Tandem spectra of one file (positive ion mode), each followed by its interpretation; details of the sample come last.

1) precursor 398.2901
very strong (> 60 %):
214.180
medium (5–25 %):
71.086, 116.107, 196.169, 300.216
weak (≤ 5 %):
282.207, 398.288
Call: Tentative composition C22H40NO5+. Collision energy 27.5.
Annotated peaks: 398.288 = C22H40NO5+ precursor; 300.216 = C16H30NO4+; 282.207 = C16H28NO3+; 214.180 = C12H24NO2+; 196.169 = C12H22NO+; 116.107 = C6H14NO+; 71.086 = C5H11+

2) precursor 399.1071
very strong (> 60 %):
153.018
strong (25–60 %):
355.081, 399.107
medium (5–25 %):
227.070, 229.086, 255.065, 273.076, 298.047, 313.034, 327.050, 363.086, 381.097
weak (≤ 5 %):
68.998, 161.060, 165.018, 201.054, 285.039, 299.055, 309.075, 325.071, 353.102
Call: Ion formula C21H19O8+; adduct and structure open. Collision energy 27.5.
Annotated peaks: 399.107 = C21H19O8+ precursor; 381.097 = C21H17O7+; 363.086 = C21H15O6+; 355.081 = C19H15O7+; 353.102 = C20H17O6+; 327.050 = C17H11O7+; 325.071 = C18H13O6+; 313.034 = C16H9O7+; 299.055 = C16H11O6+; 285.039 = C15H9O6+; 273.076 = C15H13O5+; 255.065 = C15H11O4+; 229.086 = C14H13O3+; 227.070 = C14H11O3+; 201.054 = C12H9O3+; 165.018 = C8H5O4+; 161.060 = C10H9O2+; 153.018 = C7H5O4+; 68.998 = C3HO2+

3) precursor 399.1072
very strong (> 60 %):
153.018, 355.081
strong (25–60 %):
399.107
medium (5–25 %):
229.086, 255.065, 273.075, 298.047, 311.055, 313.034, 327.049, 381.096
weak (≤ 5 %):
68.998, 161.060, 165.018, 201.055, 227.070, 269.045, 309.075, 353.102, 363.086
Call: Ion formula C21H19O8+; adduct and structure open. Collision energy 27.5.
Annotated peaks: 399.107 = C21H19O8+ precursor; 381.096 = C21H17O7+; 363.086 = C21H15O6+; 355.081 = C19H15O7+; 353.102 = C20H17O6+; 327.049 = C17H11O7+; 313.034 = C16H9O7+; 311.055 = C17H11O6+; 273.075 = C15H13O5+; 269.045 = C15H9O5+; 255.065 = C15H11O4+; 229.086 = C14H13O3+; 227.070 = C14H11O3+; 201.055 = C12H9O3+; 165.018 = C8H5O4+; 161.060 = C10H9O2+; 153.018 = C7H5O4+; 68.998 = C3HO2+

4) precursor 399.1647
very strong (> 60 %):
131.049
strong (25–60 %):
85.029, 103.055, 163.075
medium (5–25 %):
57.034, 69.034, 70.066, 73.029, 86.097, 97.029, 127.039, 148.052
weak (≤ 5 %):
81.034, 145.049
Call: Ion formula C19H27O9+; adduct and structure open. Collision energy 27.5.
Annotated peaks: 163.075 = C10H11O2+; 148.052 = C9H8O2+•; 145.049 = C6H9O4+; 131.049 = C9H7O+; 127.039 = C6H7O3+; 103.055 = C8H7+; 97.029 = C5H5O2+; 85.029 = C4H5O2+; 81.034 = C5H5O+; 73.029 = C3H5O2+; 69.034 = C4H5O+; 57.034 = C3H5O+

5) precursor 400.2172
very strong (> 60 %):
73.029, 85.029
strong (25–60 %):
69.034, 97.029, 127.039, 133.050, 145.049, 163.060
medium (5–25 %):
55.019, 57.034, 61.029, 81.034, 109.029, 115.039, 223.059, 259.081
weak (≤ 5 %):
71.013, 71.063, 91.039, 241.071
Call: Ion C16H34NO10+, likely [M+NH4]+ of C16H30O10; structure open. Likely class: Fatty Acyls. Collision energy 27.5.
Annotated peaks: 163.060 = C6H11O5+; 145.049 = C6H9O4+; 133.050 = C5H9O4+; 127.039 = C6H7O3+; 115.039 = C5H7O3+; 109.029 = C6H5O2+; 97.029 = C5H5O2+; 91.039 = C3H7O3+; 85.029 = C4H5O2+; 81.034 = C5H5O+; 73.029 = C3H5O2+; 71.013 = C3H3O2+; 69.034 = C4H5O+; 61.029 = C2H5O2+; 57.034 = C3H5O+; 55.019 = C3H3O+
Candidates for C16H30O10 [M+NH4]+, with the chance of each: CC(C)CCOC1OC(COC2OCC(O)C(O)C2O)C(O)C(O)C1O (10%); CCCCCOC1OC(COC2OCC(O)C(O)C2O)C(O)C(O)C1O (in silico) (8%); not listed (82%)

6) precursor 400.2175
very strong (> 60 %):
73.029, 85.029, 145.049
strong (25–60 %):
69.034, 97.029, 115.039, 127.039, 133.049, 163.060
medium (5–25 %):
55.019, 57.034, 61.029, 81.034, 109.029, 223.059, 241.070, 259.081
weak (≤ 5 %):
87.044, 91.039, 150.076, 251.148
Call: Ion C16H34NO10+, likely [M+NH4]+ of C16H30O10; structure open. Collision energy 27.5.
Annotated peaks: 251.148 = C11H23O6+; 163.060 = C6H11O5+; 150.076 = C5H12NO4+; 145.049 = C6H9O4+; 133.049 = C5H9O4+; 127.039 = C6H7O3+; 115.039 = C5H7O3+; 109.029 = C6H5O2+; 97.029 = C5H5O2+; 91.039 = C3H7O3+; 87.044 = C4H7O2+; 85.029 = C4H5O2+; 81.034 = C5H5O+; 73.029 = C3H5O2+; 69.034 = C4H5O+; 61.029 = C2H5O2+; 57.034 = C3H5O+; 55.019 = C3H3O+
Candidates for C16H30O10 [M+NH4]+, with the chance of each: CC(C)CCOC1OC(COC2OCC(O)C(O)C2O)C(O)C(O)C1O (10%); CCCCCOC1OC(COC2OCC(O)C(O)C2O)C(O)C(O)C1O (in silico) (8%); not listed (82%)

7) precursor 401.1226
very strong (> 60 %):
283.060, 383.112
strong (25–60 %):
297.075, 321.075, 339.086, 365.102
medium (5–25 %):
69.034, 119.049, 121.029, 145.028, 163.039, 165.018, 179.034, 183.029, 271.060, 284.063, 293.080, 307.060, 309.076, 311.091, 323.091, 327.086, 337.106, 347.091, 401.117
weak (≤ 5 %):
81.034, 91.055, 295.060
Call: Ion formula C21H21O8+; adduct and structure open. Likely class: Flavonoids. Collision energy 27.5.
Annotated peaks: 383.112 = C21H19O7+; 365.102 = C21H17O6+; 339.086 = C19H15O6+; 337.106 = C20H17O5+; 327.086 = C18H15O6+; 323.091 = C19H15O5+; 321.075 = C19H13O5+; 311.091 = C18H15O5+; 309.076 = C18H13O5+; 307.060 = C18H11O5+; 297.075 = C17H13O5+; 295.060 = C17H11O5+; 283.060 = C16H11O5+; 271.060 = C15H11O5+; 183.029 = C8H7O5+; 179.034 = C9H7O4+; 165.018 = C8H5O4+; 163.039 = C9H7O3+; 145.028 = C9H5O2+; 121.029 = C7H5O2+; 119.049 = C8H7O+; 91.055 = C7H7+; 81.034 = C5H5O+; 69.034 = C4H5O+

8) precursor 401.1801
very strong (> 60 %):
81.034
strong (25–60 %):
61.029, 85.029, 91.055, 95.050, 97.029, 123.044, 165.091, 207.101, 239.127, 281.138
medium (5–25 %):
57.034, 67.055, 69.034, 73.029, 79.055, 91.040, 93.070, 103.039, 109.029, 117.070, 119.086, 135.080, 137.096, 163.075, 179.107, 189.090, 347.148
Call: Ion C19H29O9+, likely [M+H]+ of C19H28O9; structure open. Collision energy 27.5.
Annotated peaks: 281.138 = C15H21O5+; 239.127 = C13H19O4+; 207.101 = C12H15O3+; 189.090 = C12H13O2+; 179.107 = C11H15O2+; 165.091 = C10H13O2+; 163.075 = C10H11O2+; 137.096 = C9H13O+; 135.080 = C9H11O+; 123.044 = C7H7O2+; 119.086 = C9H11+; 117.070 = C9H9+; 109.029 = C6H5O2+; 103.039 = C4H7O3+; 97.029 = C5H5O2+; 95.050 = C6H7O+; 93.070 = C7H9+; 91.055 = C7H7+; 91.040 = C3H7O3+; 85.029 = C4H5O2+; 81.034 = C5H5O+; 79.055 = C6H7+; 73.029 = C3H5O2+; 69.034 = C4H5O+; 67.055 = C5H7+; 61.029 = C2H5O2+; 57.034 = C3H5O+

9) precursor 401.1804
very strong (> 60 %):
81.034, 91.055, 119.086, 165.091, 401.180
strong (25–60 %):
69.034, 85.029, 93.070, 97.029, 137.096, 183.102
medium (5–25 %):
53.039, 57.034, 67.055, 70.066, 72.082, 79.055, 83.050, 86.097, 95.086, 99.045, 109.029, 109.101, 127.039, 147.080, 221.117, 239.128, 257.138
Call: Formula C19H28O9 ([M+H]+), rings plus double bonds: 6. No structure assigned. Collision energy 27.5.
Annotated peaks: 401.180 = C19H29O9+ precursor; 257.138 = C13H21O5+; 239.128 = C13H19O4+; 221.117 = C13H17O3+; 183.102 = C10H15O3+; 165.091 = C10H13O2+; 147.080 = C10H11O+; 137.096 = C9H13O+; 127.039 = C6H7O3+; 119.086 = C9H11+; 109.101 = C8H13+; 109.029 = C6H5O2+; 99.045 = C5H7O2+; 97.029 = C5H5O2+; 95.086 = C7H11+; 93.070 = C7H9+; 91.055 = C7H7+; 85.029 = C4H5O2+; 83.050 = C5H7O+; 81.034 = C5H5O+; 79.055 = C6H7+; 69.034 = C4H5O+; 67.055 = C5H7+; 57.034 = C3H5O+; 53.039 = C4H5+

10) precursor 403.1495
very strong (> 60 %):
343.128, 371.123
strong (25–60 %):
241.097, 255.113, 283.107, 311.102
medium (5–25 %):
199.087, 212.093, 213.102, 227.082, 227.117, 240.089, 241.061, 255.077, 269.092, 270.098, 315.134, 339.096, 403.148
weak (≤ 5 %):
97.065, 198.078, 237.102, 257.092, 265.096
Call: Ion C20H23N2O7+, likely [M+H]+ of C20H22N2O7; structure open. Collision energy 27.5.
Annotated peaks: 403.148 = C20H23N2O7+ precursor; 371.123 = C19H19N2O6+; 343.128 = C18H19N2O5+; 315.134 = C17H19N2O4+; 311.102 = C17H15N2O4+; 283.107 = C16H15N2O3+; 270.098 = C12H16NO6+; 269.092 = C15H13N2O3+; 257.092 = C14H13N2O3+; 255.113 = C15H15N2O2+; 255.077 = C14H11N2O3+; 241.097 = C14H13N2O2+; 241.061 = C13H9N2O3+; 237.102 = C15H13N2O+; 227.082 = C13H11N2O2+; 213.102 = C13H13N2O+; 199.087 = C12H11N2O+; 97.065 = C6H9O+

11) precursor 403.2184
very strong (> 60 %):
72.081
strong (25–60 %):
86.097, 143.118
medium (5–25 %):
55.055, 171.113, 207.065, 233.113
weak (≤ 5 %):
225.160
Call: Ion C17H31N4O7+, likely [M+H]+ of C17H30N4O7; structure open. Collision energy 27.5.
Annotated peaks: 233.113 = C9H17N2O5+; 225.160 = C12H21N2O2+; 207.065 = C11H11O4+; 171.113 = C8H15N2O2+; 143.118 = C7H15N2O+; 86.097 = C5H12N+; 72.081 = C4H10N+; 55.055 = C4H7+
Candidates for C17H30N4O7 [M+H]+, with the chance of each: CC(C)CC(NC(=O)CN)C(=O)NC(C(=O)NC(CC(=O)O)C(=O)O)C(C)C (in silico) (7%); CCC(C)C(NC(=O)CN)C(=O)NC(C(=O)NC(CC(=O)O)C(=O)O)C(C)C (in silico) (4%); not listed (89%)

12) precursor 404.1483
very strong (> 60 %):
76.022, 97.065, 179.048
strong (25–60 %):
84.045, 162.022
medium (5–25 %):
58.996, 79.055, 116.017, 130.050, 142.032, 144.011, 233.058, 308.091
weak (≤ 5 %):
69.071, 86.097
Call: Ion C16H26N3O7S+, likely [M+H]+ of C16H25N3O7S; structure open. Collision energy 27.5.
Annotated peaks: 308.091 = C10H18N3O6S+; 233.058 = C8H13N2O4S+; 179.048 = C5H11N2O3S+; 162.022 = C5H8NO3S+; 144.011 = C5H6NO2S+; 142.032 = C6H8NOS+; 130.050 = C5H8NO3+; 116.017 = C4H6NOS+; 97.065 = C6H9O+; 86.097 = C5H12N+; 84.045 = C4H6NO+; 79.055 = C6H7+; 76.022 = C2H6NS+; 69.071 = C5H9+; 58.996 = C2H3S+

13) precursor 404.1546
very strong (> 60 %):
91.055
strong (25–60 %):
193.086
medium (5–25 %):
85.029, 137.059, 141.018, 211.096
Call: Ion C17H26NO10+, likely [M+NH4]+ of C17H22O10; structure open. Likely class: Organooxygen compounds. Collision energy 27.5.
Annotated peaks: 211.096 = C11H15O4+; 193.086 = C11H13O3+; 141.018 = C6H5O4+; 137.059 = C8H9O2+; 91.055 = C7H7+; 85.029 = C4H5O2+
Candidates for C17H22O10 [M+NH4]+, with the chance of each: O=C(Cc1ccccc1)OCC(CO)OC1OC(C(=O)O)C(O)C(O)C1O (in silico) (7%); O=C(Cc1ccccc1)OCC(O)COC1OC(C(=O)O)C(O)C(O)C1O (in silico) (4%); not listed (89%)

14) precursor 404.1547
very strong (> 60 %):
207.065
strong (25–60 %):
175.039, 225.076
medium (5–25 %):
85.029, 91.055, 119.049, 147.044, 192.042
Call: Ion C17H26NO10+, likely [M+NH4]+ of C17H22O10; structure open. Likely class: Organooxygen compounds. Collision energy 27.5.
Annotated peaks: 225.076 = C11H13O5+; 207.065 = C11H11O4+; 192.042 = C10H8O4+•; 175.039 = C10H7O3+; 147.044 = C9H7O2+; 119.049 = C8H7O+; 91.055 = C7H7+; 85.029 = C4H5O2+
Candidates for C17H22O10 [M+NH4]+, with the chance of each: Sinapic acid O-glucoside, COc1cc(C=CC(=O)O)cc(OC)c1OC1OC(CO)C(O)C(O)C1O (44%); Sinapoylhexoside, COc1cc(C=CC(=O)OC2OC(CO)C(O)C(O)C2O)cc(OC)c1O (40%); not listed (16%)

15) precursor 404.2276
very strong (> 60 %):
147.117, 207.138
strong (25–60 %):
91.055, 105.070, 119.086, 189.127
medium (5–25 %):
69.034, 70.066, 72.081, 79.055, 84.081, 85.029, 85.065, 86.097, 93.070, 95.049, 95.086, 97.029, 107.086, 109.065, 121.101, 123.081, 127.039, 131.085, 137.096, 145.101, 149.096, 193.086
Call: Ion C19H34NO8+, likely [M+NH4]+ of C19H30O8; structure open. Collision energy 27.5.
Annotated peaks: 207.138 = C13H19O2+; 193.086 = C11H13O3+; 189.127 = C13H17O+; 149.096 = C10H13O+; 147.117 = C11H15+; 145.101 = C11H13+; 137.096 = C9H13O+; 131.085 = C10H11+; 127.039 = C6H7O3+; 123.081 = C8H11O+; 121.101 = C9H13+; 119.086 = C9H11+; 109.065 = C7H9O+; 107.086 = C8H11+; 105.070 = C8H9+; 97.029 = C5H5O2+; 95.086 = C7H11+; 95.049 = C6H7O+; 93.070 = C7H9+; 91.055 = C7H7+; 85.065 = C5H9O+; 85.029 = C4H5O2+; 79.055 = C6H7+; 69.034 = C4H5O+

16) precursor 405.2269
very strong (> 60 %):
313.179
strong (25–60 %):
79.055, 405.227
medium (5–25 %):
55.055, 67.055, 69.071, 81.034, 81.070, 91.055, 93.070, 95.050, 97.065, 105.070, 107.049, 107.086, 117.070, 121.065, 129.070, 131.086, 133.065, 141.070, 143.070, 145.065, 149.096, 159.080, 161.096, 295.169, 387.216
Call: Ion formula C23H33O6+; adduct and structure open. Collision energy 27.5.
Annotated peaks: 405.227 = C23H33O6+ precursor; 387.216 = C23H31O5+; 313.179 = C20H25O3+; 295.169 = C20H23O2+; 161.096 = C11H13O+; 159.080 = C11H11O+; 149.096 = C10H13O+; 145.065 = C10H9O+; 143.070 = C7H11O3+; 141.070 = C11H9+; 133.065 = C9H9O+; 131.086 = C10H11+; 129.070 = C10H9+; 121.065 = C8H9O+; 117.070 = C9H9+; 107.086 = C8H11+; 107.049 = C7H7O+; 105.070 = C8H9+; 97.065 = C6H9O+; 95.050 = C6H7O+; 93.070 = C7H9+; 91.055 = C7H7+; 81.070 = C6H9+; 81.034 = C5H5O+; 79.055 = C6H7+; 69.071 = C5H9+; 67.055 = C5H7+; 55.055 = C4H7+

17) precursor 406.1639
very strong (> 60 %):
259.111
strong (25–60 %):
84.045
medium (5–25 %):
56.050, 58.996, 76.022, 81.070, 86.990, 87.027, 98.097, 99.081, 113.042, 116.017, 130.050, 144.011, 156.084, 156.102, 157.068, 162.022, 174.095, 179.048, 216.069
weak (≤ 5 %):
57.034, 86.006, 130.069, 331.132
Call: Ion C16H28N3O7S+, likely [M+H]+ of C16H27N3O7S; structure open. Collision energy 27.5.
Annotated peaks: 331.132 = C14H23N2O5S+; 259.111 = C11H19N2O3S+; 216.069 = C9H14NO3S+; 174.095 = C8H16NOS+; 162.022 = C5H8NO3S+; 157.068 = C8H13OS+; 156.102 = C8H14NO2+; 156.084 = C8H14NS+; 144.011 = C5H6NO2S+; 130.069 = C6H12NS+; 130.050 = C5H8NO3+; 116.017 = C4H6NOS+; 113.042 = C6H9S+; 99.081 = C6H11O+; 98.097 = C6H12N+; 87.027 = C4H7S+; 86.990 = C3H3OS+; 86.006 = C3H4NS+; 84.045 = C4H6NO+; 81.070 = C6H9+; 76.022 = C2H6NS+; 58.996 = C2H3S+; 57.034 = C3H5O+; 56.050 = C3H6N+
Candidates for C16H27N3O7S [M+H]+, with the chance of each: CCCC(CC=O)SCC(NC(=O)CCC(N)C(=O)O)C(=O)NCC(=O)O (30%); not listed (70%)

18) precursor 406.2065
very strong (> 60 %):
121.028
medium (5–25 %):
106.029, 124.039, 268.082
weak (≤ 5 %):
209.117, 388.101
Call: Unassigned. Collision energy 27.5.

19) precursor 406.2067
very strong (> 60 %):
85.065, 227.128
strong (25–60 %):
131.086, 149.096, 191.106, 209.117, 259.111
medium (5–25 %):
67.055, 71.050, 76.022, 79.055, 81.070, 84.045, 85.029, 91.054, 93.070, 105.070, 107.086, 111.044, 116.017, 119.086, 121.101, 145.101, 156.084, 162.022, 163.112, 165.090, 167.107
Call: Ion formula C18H32NO9+; adduct and structure open. Likely class: Fatty Acyls. Collision energy 27.5.
Annotated peaks: 227.128 = C12H19O4+; 209.117 = C12H17O3+; 191.106 = C12H15O2+; 167.107 = C10H15O2+; 165.090 = C10H13O2+; 163.112 = C11H15O+; 149.096 = C10H13O+; 145.101 = C11H13+; 131.086 = C10H11+; 121.101 = C9H13+; 119.086 = C9H11+; 111.044 = C6H7O2+; 107.086 = C8H11+; 105.070 = C8H9+; 93.070 = C7H9+; 91.054 = C7H7+; 85.065 = C5H9O+; 85.029 = C4H5O2+; 81.070 = C6H9+; 79.055 = C6H7+; 71.050 = C4H7O+; 67.055 = C5H7+

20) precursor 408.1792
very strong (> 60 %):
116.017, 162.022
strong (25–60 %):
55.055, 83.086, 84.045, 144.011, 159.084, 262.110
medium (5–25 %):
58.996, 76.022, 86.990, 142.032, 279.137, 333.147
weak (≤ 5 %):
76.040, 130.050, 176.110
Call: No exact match. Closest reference: S-hexyl-glutathione, CCCCCCSCC(NC(=O)CCC(N)C(=O)O)C(=O)NCC(=O)O ([M+H]+ 392.1850), shifted by +15.9949 (+O). Formula C16H29N3O7S, [M+H]+. The scaffold is a hypothesis. Collision energy 27.5.
Annotated peaks: 333.147 = C14H25N2O5S+; 279.137 = C11H23N2O4S+; 262.110 = C11H20NO4S+; 176.110 = C8H18NOS+; 162.022 = C5H8NO3S+; 159.084 = C8H15OS+; 144.011 = C5H6NO2S+; 130.050 = C5H8NO3+; 116.017 = C4H6NOS+; 86.990 = C3H3OS+; 84.045 = C4H6NO+; 83.086 = C6H11+; 76.040 = C2H6NO2+; 76.022 = C2H6NS+; 58.996 = C2H3S+; 55.055 = C4H7+

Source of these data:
Species named by the depositors: Oenanthe javanica
Acquired on: Q Exactive
Project: Reference metabolome of Oenanthe javanica, several tissues, redundant spectra removed
